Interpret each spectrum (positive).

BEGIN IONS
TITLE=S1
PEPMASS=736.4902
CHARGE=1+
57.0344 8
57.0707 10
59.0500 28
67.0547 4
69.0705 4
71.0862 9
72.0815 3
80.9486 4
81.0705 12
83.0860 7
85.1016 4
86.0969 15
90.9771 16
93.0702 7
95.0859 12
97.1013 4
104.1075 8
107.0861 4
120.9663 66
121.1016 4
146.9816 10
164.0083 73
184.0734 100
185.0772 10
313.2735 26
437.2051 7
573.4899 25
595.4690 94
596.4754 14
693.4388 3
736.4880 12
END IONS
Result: Composition C39H72NNaO8P+; not identified further. Retention time: 68.3 min.

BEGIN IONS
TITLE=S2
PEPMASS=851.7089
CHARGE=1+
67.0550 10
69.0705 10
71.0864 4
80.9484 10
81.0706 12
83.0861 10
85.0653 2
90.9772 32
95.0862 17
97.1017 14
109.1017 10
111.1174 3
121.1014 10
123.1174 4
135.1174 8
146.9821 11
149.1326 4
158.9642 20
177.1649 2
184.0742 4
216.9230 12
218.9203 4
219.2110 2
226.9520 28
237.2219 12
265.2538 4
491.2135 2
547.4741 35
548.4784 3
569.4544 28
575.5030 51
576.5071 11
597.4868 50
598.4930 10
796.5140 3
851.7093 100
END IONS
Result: Ion C53H96NaO6+, likely [M+Na]+ of C53H96O6; structure open. Retention time: 75.5 min.

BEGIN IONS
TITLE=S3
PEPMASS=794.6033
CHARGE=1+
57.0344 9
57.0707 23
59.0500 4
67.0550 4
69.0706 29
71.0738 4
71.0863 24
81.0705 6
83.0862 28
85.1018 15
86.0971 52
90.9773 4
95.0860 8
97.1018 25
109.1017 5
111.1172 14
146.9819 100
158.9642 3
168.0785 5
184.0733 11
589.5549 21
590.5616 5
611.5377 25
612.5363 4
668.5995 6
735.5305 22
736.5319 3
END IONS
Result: Ion C44H86NNaO7P+; neutral C44H86NO7P, RDBE 3; structure open. Retention time: 71.6 min.

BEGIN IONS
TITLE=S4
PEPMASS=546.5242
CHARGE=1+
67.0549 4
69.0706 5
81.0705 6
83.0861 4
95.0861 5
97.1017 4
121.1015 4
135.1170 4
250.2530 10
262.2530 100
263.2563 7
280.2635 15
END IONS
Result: Composition C36H68NO2+; not identified further. Retention time: 66.2 min.

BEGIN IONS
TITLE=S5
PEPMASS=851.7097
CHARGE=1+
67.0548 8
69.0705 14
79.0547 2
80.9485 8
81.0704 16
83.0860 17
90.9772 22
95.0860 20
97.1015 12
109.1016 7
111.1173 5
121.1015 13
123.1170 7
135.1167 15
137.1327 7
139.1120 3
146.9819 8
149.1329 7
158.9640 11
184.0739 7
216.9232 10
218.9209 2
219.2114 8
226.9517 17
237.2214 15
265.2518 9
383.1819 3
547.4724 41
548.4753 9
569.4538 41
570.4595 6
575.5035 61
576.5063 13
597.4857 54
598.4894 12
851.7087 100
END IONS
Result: Ion C53H96NaO6+, likely [M+Na]+ of C53H96O6; structure open. Retention time: 76.4 min.

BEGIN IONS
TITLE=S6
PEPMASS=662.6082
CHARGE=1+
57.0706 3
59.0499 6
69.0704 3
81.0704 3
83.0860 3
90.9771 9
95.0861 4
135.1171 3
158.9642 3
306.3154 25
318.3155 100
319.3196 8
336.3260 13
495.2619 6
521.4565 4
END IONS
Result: Composition C42H80NO4+; not identified further. Retention time: 70.8 min.

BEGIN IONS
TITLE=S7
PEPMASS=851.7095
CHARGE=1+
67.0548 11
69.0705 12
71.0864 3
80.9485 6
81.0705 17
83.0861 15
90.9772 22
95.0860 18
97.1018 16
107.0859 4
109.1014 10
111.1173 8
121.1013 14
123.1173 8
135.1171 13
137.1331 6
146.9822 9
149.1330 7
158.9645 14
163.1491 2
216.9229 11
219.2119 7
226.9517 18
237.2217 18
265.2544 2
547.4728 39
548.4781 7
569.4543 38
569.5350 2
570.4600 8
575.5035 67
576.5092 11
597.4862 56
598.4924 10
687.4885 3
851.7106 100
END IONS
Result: Ion C53H96NaO6+, likely [M+Na]+ of C53H96O6; structure open. Retention time: 75.9 min.

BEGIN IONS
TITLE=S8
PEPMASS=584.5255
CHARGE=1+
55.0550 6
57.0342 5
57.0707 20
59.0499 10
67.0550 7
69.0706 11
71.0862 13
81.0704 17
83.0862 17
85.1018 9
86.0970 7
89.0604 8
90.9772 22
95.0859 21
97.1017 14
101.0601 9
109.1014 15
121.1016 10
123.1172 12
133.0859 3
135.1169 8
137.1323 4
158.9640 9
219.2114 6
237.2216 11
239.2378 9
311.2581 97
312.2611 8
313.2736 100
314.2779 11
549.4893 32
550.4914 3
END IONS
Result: Level 3: DG 16:0_16:1 | C35H66O5 | [M+NH4]+. Retention time: 69.5 min.

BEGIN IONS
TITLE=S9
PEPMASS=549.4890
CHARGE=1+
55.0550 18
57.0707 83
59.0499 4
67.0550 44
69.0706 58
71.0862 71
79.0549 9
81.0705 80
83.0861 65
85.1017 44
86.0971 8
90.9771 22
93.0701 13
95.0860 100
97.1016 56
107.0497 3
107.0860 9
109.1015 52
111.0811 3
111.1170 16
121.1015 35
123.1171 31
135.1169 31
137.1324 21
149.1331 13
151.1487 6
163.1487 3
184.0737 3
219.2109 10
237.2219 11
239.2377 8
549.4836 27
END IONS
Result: Ion C35H65O4+, likely [M+H-H2O]+ of C35H66O5; structure open. Retention time: 69.5 min.

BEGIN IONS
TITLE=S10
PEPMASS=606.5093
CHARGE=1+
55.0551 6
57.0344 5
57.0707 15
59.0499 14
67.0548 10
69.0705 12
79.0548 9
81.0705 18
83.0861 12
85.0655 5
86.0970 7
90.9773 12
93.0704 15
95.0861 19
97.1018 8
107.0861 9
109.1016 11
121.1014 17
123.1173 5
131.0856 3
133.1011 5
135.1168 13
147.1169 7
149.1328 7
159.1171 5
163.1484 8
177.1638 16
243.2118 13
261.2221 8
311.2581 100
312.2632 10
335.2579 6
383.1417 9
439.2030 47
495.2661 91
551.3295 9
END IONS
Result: Ion C37H68NO5+, likely [M+NH4]+ of C37H64O5; structure open. Retention time: 66.5 min.

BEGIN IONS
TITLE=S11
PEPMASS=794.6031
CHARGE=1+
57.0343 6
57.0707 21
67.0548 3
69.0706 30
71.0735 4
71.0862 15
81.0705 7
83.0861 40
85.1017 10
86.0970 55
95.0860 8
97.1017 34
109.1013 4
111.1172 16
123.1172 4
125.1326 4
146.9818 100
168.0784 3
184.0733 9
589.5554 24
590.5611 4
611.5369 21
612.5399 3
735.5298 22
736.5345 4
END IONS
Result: Best formula C44H86NO7P as [M+Na]+; not identified further. Retention time: 70.9 min.

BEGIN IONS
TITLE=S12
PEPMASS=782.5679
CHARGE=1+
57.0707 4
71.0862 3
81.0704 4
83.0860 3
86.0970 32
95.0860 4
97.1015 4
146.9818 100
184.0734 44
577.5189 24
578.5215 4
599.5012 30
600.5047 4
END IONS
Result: Lipid PC 34:1 (C42H82NO8P, [M+Na]+); chains and positions are not fixed. Retention time: 68.9 min.

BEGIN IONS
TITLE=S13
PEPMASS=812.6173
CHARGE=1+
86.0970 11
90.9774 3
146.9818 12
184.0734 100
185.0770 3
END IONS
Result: Lipid PC 38:3 (C46H86NO8P, [M+H]+); chains and positions are not fixed. Retention time: 71.2 min.

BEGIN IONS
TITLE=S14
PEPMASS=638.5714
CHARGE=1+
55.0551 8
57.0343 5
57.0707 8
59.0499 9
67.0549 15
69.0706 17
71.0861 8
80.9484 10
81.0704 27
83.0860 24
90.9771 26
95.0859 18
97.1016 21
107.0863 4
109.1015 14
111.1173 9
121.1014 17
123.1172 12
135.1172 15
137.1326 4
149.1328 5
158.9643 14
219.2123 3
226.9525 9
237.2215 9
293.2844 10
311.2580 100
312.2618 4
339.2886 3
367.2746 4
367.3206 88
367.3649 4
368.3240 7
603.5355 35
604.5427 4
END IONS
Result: [M+NH4]+ of DG 16:1_20:1, C39H72O5 (rule-based lipid annotation). Retention time: 71.9 min.

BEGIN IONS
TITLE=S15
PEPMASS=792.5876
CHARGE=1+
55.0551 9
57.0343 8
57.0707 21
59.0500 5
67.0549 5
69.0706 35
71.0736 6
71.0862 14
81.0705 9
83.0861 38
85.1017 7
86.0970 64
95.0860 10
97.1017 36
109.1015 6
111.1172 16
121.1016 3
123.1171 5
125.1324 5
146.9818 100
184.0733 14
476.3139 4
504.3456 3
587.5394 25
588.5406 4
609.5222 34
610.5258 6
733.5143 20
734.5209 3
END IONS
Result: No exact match. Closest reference: PC 36:2 ([M+Na]+ 808.5827), shifted by -15.9949 (-O). Ion C44H84NNaO7P+, neutral C44H84NO7P. The link is tentative. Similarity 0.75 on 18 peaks. Retention time: 69.3 min.

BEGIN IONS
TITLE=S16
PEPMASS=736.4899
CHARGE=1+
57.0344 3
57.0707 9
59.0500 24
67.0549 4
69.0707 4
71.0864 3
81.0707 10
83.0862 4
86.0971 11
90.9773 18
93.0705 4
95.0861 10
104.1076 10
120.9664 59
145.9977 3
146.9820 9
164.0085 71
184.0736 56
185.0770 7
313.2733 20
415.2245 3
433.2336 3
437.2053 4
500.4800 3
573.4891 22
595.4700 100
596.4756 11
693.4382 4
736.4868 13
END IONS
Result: Composition C39H72NNaO8P+; not identified further. Class: Glycerophospholipids. Retention time: 68.8 min.

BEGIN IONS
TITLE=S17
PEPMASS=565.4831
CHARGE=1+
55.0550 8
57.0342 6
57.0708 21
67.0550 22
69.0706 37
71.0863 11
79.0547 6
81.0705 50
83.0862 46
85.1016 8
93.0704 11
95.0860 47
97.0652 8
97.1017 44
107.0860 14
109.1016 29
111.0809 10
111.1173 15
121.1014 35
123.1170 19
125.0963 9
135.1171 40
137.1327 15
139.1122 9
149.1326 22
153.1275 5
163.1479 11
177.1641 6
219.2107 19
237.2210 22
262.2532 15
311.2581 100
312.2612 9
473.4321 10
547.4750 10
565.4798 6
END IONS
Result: Ion C35H65O5+, likely [M+H]+ of C35H64O5; structure open. Class: Glycerolipids. Retention time: 66.8 min.

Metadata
Species: Bathymodiolus puteoserpentis
Acquired on: Q Exactive
Study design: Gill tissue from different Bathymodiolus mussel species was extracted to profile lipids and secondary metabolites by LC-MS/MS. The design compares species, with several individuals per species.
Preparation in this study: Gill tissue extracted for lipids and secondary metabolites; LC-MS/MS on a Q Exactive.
This injection: material: gill tissue
Title: Bathymodiolus comp
Repository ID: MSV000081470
